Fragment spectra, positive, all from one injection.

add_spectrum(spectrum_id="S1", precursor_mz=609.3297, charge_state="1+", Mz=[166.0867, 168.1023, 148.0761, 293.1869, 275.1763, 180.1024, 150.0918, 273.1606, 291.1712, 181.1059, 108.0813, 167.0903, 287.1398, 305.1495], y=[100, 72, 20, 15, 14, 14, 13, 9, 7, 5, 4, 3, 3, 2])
Composition C33H45N4O7+; not identified further. Class: Tetrapyrroles and derivatives. (p = 0.96). RT 777 s.
Peaks: 293.1869 = C16H25N2O3+; 291.1712 = C16H23N2O3+; 275.1763 = C16H23N2O2+; 273.1606 = C16H21N2O2+; 180.1024 = C10H14NO2+; 168.1023 = C9H14NO2+; 166.0867 = C9H12NO2+; 150.0918 = C9H12NO+; 148.0761 = C9H10NO+; 108.0813 = C7H10N+

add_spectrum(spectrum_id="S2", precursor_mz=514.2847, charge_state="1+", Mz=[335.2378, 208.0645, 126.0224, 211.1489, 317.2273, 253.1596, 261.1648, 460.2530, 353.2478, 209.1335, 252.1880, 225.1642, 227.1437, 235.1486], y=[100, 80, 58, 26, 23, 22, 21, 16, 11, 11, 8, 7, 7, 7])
Composition C26H44NO7S+; not identified further. (p = 1.00). RT 807 s.
Peaks: 460.2530 = C26H38NO4S+ (3 H2O lost); 353.2478 = C24H33O2+; 335.2378 = C24H31O+; 317.2273 = C24H29+; 261.1648 = C20H21+; 253.1596 = C18H21O+; 235.1486 = C18H19+; 227.1437 = C16H19O+; 225.1642 = C17H21+; 211.1489 = C16H19+; 209.1335 = C16H17+; 208.0645 = C7H14NO4S+; 126.0224 = C2H8NO3S+

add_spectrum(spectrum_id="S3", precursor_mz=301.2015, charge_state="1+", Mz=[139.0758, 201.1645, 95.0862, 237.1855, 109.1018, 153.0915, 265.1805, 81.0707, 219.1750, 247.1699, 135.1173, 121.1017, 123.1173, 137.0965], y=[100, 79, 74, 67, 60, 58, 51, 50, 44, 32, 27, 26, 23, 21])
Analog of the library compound (O=C(O)CCCCCCCCCCC(=O)CCCCC(=O)O); mass difference -14.0157, -CH2. Formula C16H28O5, [M+H]+. The link is tentative. RT 809 s.
Peaks: 265.1805 = C16H25O3+ (2 H2O lost); 247.1699 = C16H23O2+ (3 H2O lost); 237.1855 = C15H25O2+ (CH2O2 + H2O lost); 219.1750 = C15H23O+ (CH6O4 lost); 201.1645 = C15H21+; 137.0965 = C9H13O+; 135.1173 = C10H15+; 123.1173 = C9H15+; 121.1017 = C9H13+; 109.1018 = C8H13+; 95.0862 = C7H11+; 81.0707 = C6H9+

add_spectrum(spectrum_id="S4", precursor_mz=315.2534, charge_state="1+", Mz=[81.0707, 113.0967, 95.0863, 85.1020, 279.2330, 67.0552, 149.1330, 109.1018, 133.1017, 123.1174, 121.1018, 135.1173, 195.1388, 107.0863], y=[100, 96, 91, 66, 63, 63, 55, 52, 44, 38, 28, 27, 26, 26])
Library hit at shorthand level: FA 18:1;O2 | C18H34O4 | [M+H]+. Belongs to fatty acid. RT 793 s.
Peaks: 279.2330 = C18H31O2+ (2 H2O lost); 149.1330 = C11H17+; 135.1173 = C10H15+; 133.1017 = C10H13+; 123.1174 = C9H15+; 121.1018 = C9H13+; 113.0967 = C7H13O+; 109.1018 = C8H13+; 107.0863 = C8H11+; 95.0863 = C7H11+; 85.1020 = C6H13+; 81.0707 = C6H9+; 67.0552 = C5H7+

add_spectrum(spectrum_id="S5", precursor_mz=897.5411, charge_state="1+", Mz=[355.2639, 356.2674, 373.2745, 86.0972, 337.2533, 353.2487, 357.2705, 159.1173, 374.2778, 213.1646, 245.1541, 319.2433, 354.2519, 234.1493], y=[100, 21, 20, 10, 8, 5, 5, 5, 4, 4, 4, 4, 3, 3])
Unassigned. RT 808 s.

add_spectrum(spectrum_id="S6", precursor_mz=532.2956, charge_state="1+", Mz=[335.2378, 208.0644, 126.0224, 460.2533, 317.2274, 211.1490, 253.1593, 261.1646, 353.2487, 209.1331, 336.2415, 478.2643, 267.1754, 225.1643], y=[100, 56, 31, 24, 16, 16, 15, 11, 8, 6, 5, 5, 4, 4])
Likely formula C26H45NO8S ([M+H]+, ion C26H46NO8S+). Class: Steroids and steroid derivatives. (p = 0.95). RT 811 s.
Peaks: 478.2643 = C26H40NO5S+ (3 H2O lost); 460.2533 = C26H38NO4S+ (H8O4 lost); 353.2487 = C24H33O2+; 335.2378 = C24H31O+; 317.2274 = C24H29+; 267.1754 = C19H23O+; 261.1646 = C20H21+; 253.1593 = C18H21O+; 225.1643 = C17H21+; 211.1490 = C16H19+; 209.1331 = C16H17+; 208.0644 = C7H14NO4S+; 126.0224 = C2H8NO3S+

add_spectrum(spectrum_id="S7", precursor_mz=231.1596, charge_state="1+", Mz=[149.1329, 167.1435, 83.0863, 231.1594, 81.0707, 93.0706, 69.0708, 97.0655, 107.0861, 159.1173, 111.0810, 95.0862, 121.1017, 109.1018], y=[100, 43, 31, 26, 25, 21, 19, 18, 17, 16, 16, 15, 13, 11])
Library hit: Dodecanedioic acid; C12H22O4; [M+H]+; O=C(O)CCCCCCCCCCC(=O)O. The spectrum does not place double bonds or branches. RT 809 s.
Peaks: 231.1594 = C12H23O4+ (precursor); 167.1435 = C11H19O+ (CH2O2 + H2O lost); 159.1173 = C12H15+ (H8O4 lost); 149.1329 = C11H17+ (CH6O4 lost); 121.1017 = C9H13+; 111.0810 = C7H11O+; 109.1018 = C8H13+; 107.0861 = C8H11+; 97.0655 = C6H9O+; 95.0862 = C7H11+; 93.0706 = C7H9+; 83.0863 = C6H11+; 81.0707 = C6H9+; 69.0708 = C5H9+

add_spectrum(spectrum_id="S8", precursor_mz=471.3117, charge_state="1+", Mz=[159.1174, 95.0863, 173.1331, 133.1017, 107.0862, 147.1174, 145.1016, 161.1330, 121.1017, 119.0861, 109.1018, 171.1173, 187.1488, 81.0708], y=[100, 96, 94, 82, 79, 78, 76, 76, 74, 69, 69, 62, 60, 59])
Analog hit: a known compound | CC1(C(=O)O)CCC2(C)CCC3(C)C(=C2C1)CC(=O)C1C2(C)CCC(=O)C(C)(C)C2CCC13C | [M+H]+ | delta +1.9793 | +O -CH2. Ion C29H43O5+, neutral C29H42O5. The formula is firmer than the structure. RT 780 s.
Peaks: 187.1488 = C14H19+; 173.1331 = C13H17+; 171.1173 = C13H15+; 161.1330 = C12H17+; 159.1174 = C12H15+; 147.1174 = C11H15+; 145.1016 = C11H13+; 133.1017 = C10H13+; 121.1017 = C9H13+; 119.0861 = C9H11+; 109.1018 = C8H13+; 107.0862 = C8H11+; 95.0863 = C7H11+; 81.0708 = C6H9+

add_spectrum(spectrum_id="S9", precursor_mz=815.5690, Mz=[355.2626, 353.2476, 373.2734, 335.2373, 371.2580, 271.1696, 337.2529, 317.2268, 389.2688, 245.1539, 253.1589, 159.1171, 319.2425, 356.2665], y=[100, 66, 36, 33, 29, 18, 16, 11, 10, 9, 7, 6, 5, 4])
No annotation. RT 805 s.

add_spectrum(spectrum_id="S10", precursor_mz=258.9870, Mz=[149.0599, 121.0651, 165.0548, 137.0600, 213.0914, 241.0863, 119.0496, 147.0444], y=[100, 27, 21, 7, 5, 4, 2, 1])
Not annotated. RT 816 s.

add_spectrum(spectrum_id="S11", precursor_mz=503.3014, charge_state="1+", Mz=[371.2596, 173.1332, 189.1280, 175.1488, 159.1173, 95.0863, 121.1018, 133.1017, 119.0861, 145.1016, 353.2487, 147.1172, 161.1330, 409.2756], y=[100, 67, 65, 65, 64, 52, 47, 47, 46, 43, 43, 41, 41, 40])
Composition C29H43O7+; not identified further. (p = 0.99). RT 782 s.
Peaks: 409.2756 = C27H37O3+ (C2H6O4 lost); 371.2596 = C24H35O3+; 353.2487 = C24H33O2+; 189.1280 = C13H17O+; 175.1488 = C13H19+; 173.1332 = C13H17+; 161.1330 = C12H17+; 159.1173 = C12H15+; 147.1172 = C11H15+; 145.1016 = C11H13+; 133.1017 = C10H13+; 121.1018 = C9H13+; 119.0861 = C9H11+; 95.0863 = C7H11+

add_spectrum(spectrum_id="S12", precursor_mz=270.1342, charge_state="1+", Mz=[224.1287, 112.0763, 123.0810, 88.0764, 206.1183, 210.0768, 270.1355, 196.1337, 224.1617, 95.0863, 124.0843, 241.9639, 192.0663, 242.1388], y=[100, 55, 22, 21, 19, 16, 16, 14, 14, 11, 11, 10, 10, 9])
Likely formula C13H19NO5 ([M+H]+, ion C13H20NO5+). (p = 0.82). RT 803 s.
Peaks: 270.1355 = C13H20NO5+ (precursor); 242.1388 = C12H20NO4+ (CO lost); 224.1287 = C12H18NO3+ (CH2O2 lost); 210.0768 = C10H12NO4+ (C3H8O lost); 206.1183 = C12H16NO2+ (CH2O2 + H2O lost); 196.1337 = C11H18NO2+ (C2H2O3 lost); 192.0663 = C10H10NO3+ (C3H10O2 lost); 123.0810 = C8H11O+; 112.0763 = C6H10NO+; 95.0863 = C7H11+; 88.0764 = C4H10NO+

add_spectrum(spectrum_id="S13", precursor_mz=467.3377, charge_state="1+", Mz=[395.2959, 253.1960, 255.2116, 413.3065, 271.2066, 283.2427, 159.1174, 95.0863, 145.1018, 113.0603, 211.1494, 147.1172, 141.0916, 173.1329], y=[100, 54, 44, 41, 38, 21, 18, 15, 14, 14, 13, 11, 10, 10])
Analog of 5beta-Bufol (CC(CCCC(C)(O)CO)C1CCC2C3C(O)CC4CC(O)CCC4(C)C3CC(O)C12C); mass difference +13.9793, +O -H2. Formula C27H46O6, [M+H]+. The formula is firmer than the structure. RT 801 s.
Peaks: 413.3065 = C27H41O3+ (3 H2O lost); 395.2959 = C27H39O2+ (H8O4 lost); 255.2116 = C19H27+; 253.1960 = C19H25+; 211.1494 = C16H19+; 173.1329 = C13H17+; 159.1174 = C12H15+; 147.1172 = C11H15+; 145.1018 = C11H13+; 95.0863 = C7H11+

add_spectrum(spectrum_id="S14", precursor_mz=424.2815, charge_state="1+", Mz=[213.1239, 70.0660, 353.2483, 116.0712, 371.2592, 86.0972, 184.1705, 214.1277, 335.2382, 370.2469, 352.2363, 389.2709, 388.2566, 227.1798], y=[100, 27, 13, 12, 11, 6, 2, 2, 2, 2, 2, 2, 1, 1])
Likely formula C22H37N3O5 ([M+H]+, ion C22H38N3O5+). (p = 0.99). RT 780 s.
Peaks: 371.2592 = C22H33N3O2+•; 353.2483 = C22H31N3O+•; 213.1239 = C10H17N2O3+; 116.0712 = C5H10NO2+; 86.0972 = C5H12N+; 70.0660 = C4H8N+

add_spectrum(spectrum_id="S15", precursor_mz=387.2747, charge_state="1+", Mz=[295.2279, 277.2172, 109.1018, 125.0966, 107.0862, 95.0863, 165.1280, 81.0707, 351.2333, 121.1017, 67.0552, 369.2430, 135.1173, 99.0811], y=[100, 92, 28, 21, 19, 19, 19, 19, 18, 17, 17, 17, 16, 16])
Likely formula C21H38O6 ([M+H]+, ion C21H39O6+). (p = 0.94). RT 794 s.
Peaks: 295.2279 = C18H31O3+ (C3H8O3 lost); 277.2172 = C18H29O2+; 165.1280 = C11H17O+; 135.1173 = C10H15+; 125.0966 = C8H13O+; 121.1017 = C9H13+; 109.1018 = C8H13+; 107.0862 = C8H11+; 99.0811 = C6H11O+; 95.0863 = C7H11+; 81.0707 = C6H9+; 67.0552 = C5H7+

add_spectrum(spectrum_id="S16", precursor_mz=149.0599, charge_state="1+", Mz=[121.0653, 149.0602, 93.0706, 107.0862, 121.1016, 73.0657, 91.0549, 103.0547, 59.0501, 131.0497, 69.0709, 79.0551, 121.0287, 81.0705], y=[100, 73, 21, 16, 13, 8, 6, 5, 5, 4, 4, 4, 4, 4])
Composition C9H9O2+; not identified further. (p = 1.00). RT 814 s.
Peaks: 149.0602 = C9H9O2+ (precursor); 131.0497 = C9H7O+ (H2O lost); 121.0653 = C8H9O+ (CO lost); 103.0547 = C8H7+ (CH2O2 lost); 93.0706 = C7H9+ (C2O2 lost); 91.0549 = C7H7+ (C2H2O2 lost)

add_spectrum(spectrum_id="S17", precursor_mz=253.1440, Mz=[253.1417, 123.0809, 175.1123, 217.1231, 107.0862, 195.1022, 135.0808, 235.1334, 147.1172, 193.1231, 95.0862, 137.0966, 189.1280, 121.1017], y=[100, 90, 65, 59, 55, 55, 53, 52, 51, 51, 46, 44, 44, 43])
Unknown. RT 793 s.

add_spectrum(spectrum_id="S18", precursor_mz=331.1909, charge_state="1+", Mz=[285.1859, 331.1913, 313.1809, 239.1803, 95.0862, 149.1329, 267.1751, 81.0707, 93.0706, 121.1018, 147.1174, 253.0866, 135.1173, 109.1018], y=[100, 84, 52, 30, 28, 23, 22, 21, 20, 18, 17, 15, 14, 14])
Composition C20H27O4+; not identified further. (p = 0.99). RT 787 s.
Peaks: 331.1913 = C20H27O4+ (precursor); 313.1809 = C20H25O3+ (H2O lost); 285.1859 = C19H25O2+ (CH2O2 lost); 267.1751 = C19H23O+ (CH2O2 + H2O lost); 239.1803 = C18H23+ (C2H4O4 lost); 149.1329 = C11H17+; 147.1174 = C11H15+; 135.1173 = C10H15+; 121.1018 = C9H13+; 109.1018 = C8H13+; 95.0862 = C7H11+; 93.0706 = C7H9+; 81.0707 = C6H9+

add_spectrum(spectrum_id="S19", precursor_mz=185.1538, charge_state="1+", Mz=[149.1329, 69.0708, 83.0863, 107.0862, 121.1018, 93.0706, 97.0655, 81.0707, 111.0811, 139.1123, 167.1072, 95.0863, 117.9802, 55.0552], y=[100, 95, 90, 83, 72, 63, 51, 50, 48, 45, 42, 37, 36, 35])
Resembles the [M+H]+ spectrum of 5-Dodecanolide (CCCCCCCC1CCCC(=O)O1, m/z 199.1693); the precursor differs by -CH2. Ion C11H21O2+, neutral C11H20O2. Reads as one CH2 fewer (demethylated form or lower homolog). The scaffold is a hypothesis. RT 782 s.
Peaks: 149.1329 = C11H17+ (2 H2O lost); 139.1123 = C9H15O+ (C2H6O lost); 121.1018 = C9H13+ (C2H8O2 lost); 111.0811 = C7H11O+ (C4H10O lost); 107.0862 = C8H11+ (C3H10O2 lost); 97.0655 = C6H9O+ (C5H12O lost); 95.0863 = C7H11+ (C4H10O2 lost); 93.0706 = C7H9+ (C4H12O2 lost); 83.0863 = C6H11+; 81.0707 = C6H9+; 69.0708 = C5H9+; 55.0552 = C4H7+

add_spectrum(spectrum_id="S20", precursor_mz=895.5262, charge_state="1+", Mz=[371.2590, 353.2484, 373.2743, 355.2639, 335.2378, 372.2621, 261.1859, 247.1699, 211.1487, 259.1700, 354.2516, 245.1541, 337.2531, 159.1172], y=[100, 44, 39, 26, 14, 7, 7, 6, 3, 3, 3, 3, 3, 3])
No confident match or formula. RT 775 s.

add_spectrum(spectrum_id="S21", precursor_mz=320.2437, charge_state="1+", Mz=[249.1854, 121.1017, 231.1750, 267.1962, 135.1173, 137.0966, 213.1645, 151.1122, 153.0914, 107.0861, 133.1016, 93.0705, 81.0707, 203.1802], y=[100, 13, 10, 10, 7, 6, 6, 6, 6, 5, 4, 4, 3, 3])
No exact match. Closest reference: FA 13:1;O3 ([M+NH4]+ 278.1962), shifted by +42.0470 (+C3H6). That gives C16H30O5 ([M+NH4]+). The formula is firmer than the structure. RT 787 s.
Peaks: 267.1962 = C16H27O3+ (2 H2O + NH3 lost); 249.1854 = C16H25O2+ (H9NO3 lost); 231.1750 = C16H23O+ (H11NO4 lost); 203.1802 = C15H23+; 153.0914 = C9H13O2+; 137.0966 = C9H13O+; 135.1173 = C10H15+; 133.1016 = C10H13+; 121.1017 = C9H13+; 107.0861 = C8H11+; 93.0705 = C7H9+; 81.0707 = C6H9+

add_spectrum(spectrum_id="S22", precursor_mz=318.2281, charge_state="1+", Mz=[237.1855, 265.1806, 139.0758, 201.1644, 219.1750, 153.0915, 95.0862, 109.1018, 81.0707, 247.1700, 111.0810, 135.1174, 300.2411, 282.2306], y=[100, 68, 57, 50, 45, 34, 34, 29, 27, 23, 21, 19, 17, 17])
Likely formula C16H28O5 ([M+NH4]+, ion C16H32NO5+). (p = 0.98). RT 810 s.
Peaks: 265.1806 = C16H25O3+ (2 H2O + NH3 lost); 247.1700 = C16H23O2+ (H9NO3 lost); 237.1855 = C15H25O2+ (CH7NO3 lost); 219.1750 = C15H23O+ (CH9NO4 lost); 201.1644 = C15H21+; 153.0915 = C9H13O2+; 139.0758 = C8H11O2+; 135.1174 = C10H15+; 111.0810 = C7H11O+; 109.1018 = C8H13+; 95.0862 = C7H11+; 81.0707 = C6H9+

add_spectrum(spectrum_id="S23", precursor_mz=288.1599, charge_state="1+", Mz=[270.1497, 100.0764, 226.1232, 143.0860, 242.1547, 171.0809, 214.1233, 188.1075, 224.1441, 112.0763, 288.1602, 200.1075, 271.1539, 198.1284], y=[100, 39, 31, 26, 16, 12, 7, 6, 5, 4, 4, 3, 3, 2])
Composition C17H22NO3+; not identified further. (p = 1.00). RT 795 s.
Peaks: 288.1602 = C17H22NO3+ (precursor); 270.1497 = C17H20NO2+ (H2O lost); 242.1547 = C16H20NO+ (CH2O2 lost); 226.1232 = C15H16NO+ (C2H6O2 lost); 224.1441 = C16H18N+ (CH2O2 + H2O lost); 214.1233 = C14H16NO+ (C3H6O2 lost); 188.1075 = C12H14NO+; 171.0809 = C12H11O+; 143.0860 = C11H11+; 112.0763 = C6H10NO+; 100.0764 = C5H10NO+

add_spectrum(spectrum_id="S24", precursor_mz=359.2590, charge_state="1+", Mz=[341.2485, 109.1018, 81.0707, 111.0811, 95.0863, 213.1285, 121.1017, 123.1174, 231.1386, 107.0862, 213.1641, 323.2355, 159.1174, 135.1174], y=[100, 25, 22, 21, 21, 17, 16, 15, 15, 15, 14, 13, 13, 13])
Composition C23H35O3+; not identified further. (p = 1.00). RT 800 s.
Peaks: 341.2485 = C23H33O2+ (H2O lost); 231.1386 = C15H19O2+; 213.1641 = C16H21+; 213.1285 = C15H17O+; 159.1174 = C12H15+; 135.1174 = C10H15+; 123.1174 = C9H15+; 121.1017 = C9H13+; 111.0811 = C7H11O+; 109.1018 = C8H13+; 107.0862 = C8H11+; 95.0863 = C7H11+; 81.0707 = C6H9+

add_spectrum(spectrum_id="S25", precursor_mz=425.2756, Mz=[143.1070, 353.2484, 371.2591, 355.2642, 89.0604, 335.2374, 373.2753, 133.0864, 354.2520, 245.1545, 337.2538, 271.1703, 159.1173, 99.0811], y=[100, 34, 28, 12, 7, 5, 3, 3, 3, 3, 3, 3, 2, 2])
Unassigned. RT 800 s.

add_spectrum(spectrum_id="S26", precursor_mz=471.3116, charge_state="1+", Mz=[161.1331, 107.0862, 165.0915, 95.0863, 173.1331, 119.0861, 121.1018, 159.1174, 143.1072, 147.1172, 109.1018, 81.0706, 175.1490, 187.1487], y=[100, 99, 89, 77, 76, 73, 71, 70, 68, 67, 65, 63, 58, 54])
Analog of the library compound (CC1(C(=O)O)CCC2(C)CCC3(C)C(=C2C1)CC(=O)C1C2(C)CCC(=O)C(C)(C)C2CCC13C); mass difference +1.9793, +O -CH2. So [M+H]+ of C29H42O5. The link is tentative. RT 800 s.
Peaks: 187.1487 = C14H19+; 175.1490 = C13H19+; 173.1331 = C13H17+; 165.0915 = C10H13O2+; 161.1331 = C12H17+; 159.1174 = C12H15+; 147.1172 = C11H15+; 121.1018 = C9H13+; 119.0861 = C9H11+; 109.1018 = C8H13+; 107.0862 = C8H11+; 95.0863 = C7H11+; 81.0706 = C6H9+

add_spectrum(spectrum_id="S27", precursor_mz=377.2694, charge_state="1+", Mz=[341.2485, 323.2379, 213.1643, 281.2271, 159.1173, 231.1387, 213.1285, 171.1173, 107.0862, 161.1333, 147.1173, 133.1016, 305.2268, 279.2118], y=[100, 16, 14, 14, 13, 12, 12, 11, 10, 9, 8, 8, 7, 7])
Composition C23H37O4+; not identified further. Class: Steroids and steroid derivatives. (p = 1.00). RT 801 s.
Peaks: 341.2485 = C23H33O2+ (2 H2O lost); 323.2379 = C23H31O+ (3 H2O lost); 305.2268 = C23H29+ (H8O4 lost); 281.2271 = C21H29+ (C2H8O4 lost); 279.2118 = C21H27+ (C2H10O4 lost); 231.1387 = C15H19O2+; 213.1643 = C16H21+; 171.1173 = C13H15+; 161.1333 = C12H17+; 159.1173 = C12H15+; 147.1173 = C11H15+; 133.1016 = C10H13+; 107.0862 = C8H11+

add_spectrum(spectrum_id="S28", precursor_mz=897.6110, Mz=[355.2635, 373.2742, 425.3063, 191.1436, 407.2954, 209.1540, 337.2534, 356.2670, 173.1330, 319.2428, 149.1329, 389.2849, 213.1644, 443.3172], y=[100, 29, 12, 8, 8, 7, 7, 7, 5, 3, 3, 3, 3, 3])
Unassigned. RT 819 s.

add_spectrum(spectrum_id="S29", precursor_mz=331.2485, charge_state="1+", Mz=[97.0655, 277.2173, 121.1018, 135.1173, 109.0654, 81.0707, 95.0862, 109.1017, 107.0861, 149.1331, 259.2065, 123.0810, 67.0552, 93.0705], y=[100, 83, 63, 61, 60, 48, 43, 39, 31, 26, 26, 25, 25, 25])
Likely formula C18H34O5 ([M+H]+, ion C18H35O5+). (p = 0.93). RT 811 s.
Peaks: 277.2173 = C18H29O2+ (3 H2O lost); 259.2065 = C18H27O+ (H8O4 lost); 149.1331 = C11H17+; 135.1173 = C10H15+; 123.0810 = C8H11O+; 121.1018 = C9H13+; 109.1017 = C8H13+; 109.0654 = C7H9O+; 107.0861 = C8H11+; 97.0655 = C6H9O+; 95.0862 = C7H11+; 93.0705 = C7H9+; 81.0707 = C6H9+; 67.0552 = C5H7+

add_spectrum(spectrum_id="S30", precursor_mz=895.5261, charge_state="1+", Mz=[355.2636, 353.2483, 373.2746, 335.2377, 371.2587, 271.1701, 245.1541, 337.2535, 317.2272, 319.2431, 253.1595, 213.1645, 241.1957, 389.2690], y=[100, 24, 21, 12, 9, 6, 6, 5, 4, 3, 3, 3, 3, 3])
No annotation. RT 808 s.

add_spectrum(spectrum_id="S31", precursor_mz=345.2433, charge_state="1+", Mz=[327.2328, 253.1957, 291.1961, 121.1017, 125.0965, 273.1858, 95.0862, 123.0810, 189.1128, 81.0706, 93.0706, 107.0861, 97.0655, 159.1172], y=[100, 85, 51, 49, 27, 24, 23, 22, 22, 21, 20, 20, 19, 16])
Composition C22H33O3+; not identified further. (p = 1.00). RT 794 s.
Peaks: 327.2328 = C22H31O2+ (H2O lost); 291.1961 = C18H27O3+ (C4H6 lost); 273.1858 = C18H25O2+ (C4H8O lost); 253.1957 = C19H25+ (C3H8O3 lost); 159.1172 = C12H15+; 125.0965 = C8H13O+; 123.0810 = C8H11O+; 121.1017 = C9H13+; 107.0861 = C8H11+; 97.0655 = C6H9O+; 95.0862 = C7H11+; 93.0706 = C7H9+; 81.0706 = C6H9+

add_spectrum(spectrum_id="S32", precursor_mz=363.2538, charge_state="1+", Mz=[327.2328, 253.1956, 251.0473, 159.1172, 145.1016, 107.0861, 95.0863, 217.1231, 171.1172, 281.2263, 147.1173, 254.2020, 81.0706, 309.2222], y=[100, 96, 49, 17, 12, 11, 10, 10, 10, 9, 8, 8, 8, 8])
Composition C22H35O4+; not identified further. (p = 0.99). RT 793 s.
Peaks: 327.2328 = C22H31O2+ (2 H2O lost); 309.2222 = C22H29O+ (3 H2O lost); 281.2263 = C21H29+ (CH6O4 lost); 253.1956 = C19H25+; 217.1231 = C14H17O2+; 171.1172 = C13H15+; 159.1172 = C12H15+; 147.1173 = C11H15+; 145.1016 = C11H13+; 107.0861 = C8H11+; 95.0863 = C7H11+; 81.0706 = C6H9+
Structure candidates, most likely first: Bisnorcholic acid, CC(C(=O)O)C1CCC2C3C(O)CC4CC(O)CCC4(C)C3CC(O)C12C as [M+H-H2O]+, p=0.41; Dinoravicholic acid, CC(C(=O)O)C1C(O)CC2C3C(O)CC4CC(O)CCC4(C)C3CCC21C as [M+H-H2O]+, p=0.12; CC1C(=O)OC2CC3C4CCC5CC(O)CCC5(C)C4CC(O)C3(C)C21 as [M+H]+, p=0.04; other, p=0.43

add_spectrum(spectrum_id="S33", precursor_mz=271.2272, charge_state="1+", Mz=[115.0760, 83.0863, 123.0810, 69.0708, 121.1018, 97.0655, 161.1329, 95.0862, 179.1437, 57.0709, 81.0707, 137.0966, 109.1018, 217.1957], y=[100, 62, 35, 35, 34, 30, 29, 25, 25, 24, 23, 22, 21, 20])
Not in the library, but it fragments like FA 14:1 offset by +44.0262 = +C2H4O. Ion C16H31O3+, neutral C16H30O3. Treat the relationship as a lead only. RT 789 s.
Peaks: 137.0966 = C9H13O+; 123.0810 = C8H11O+; 121.1018 = C9H13+; 115.0760 = C6H11O2+; 109.1018 = C8H13+; 97.0655 = C6H9O+; 95.0862 = C7H11+; 83.0863 = C6H11+; 81.0707 = C6H9+; 69.0708 = C5H9+; 57.0709 = C4H9+

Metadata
Species: Mus musculus
MS platform: Q-Exactive
Study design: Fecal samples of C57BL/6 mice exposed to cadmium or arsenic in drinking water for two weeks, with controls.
Run details: strain: C57BL/6; medium: drinking water; material: feces; time: 2 weeks exposure; method: nanoLC Q-Exactive positive DDA
Title: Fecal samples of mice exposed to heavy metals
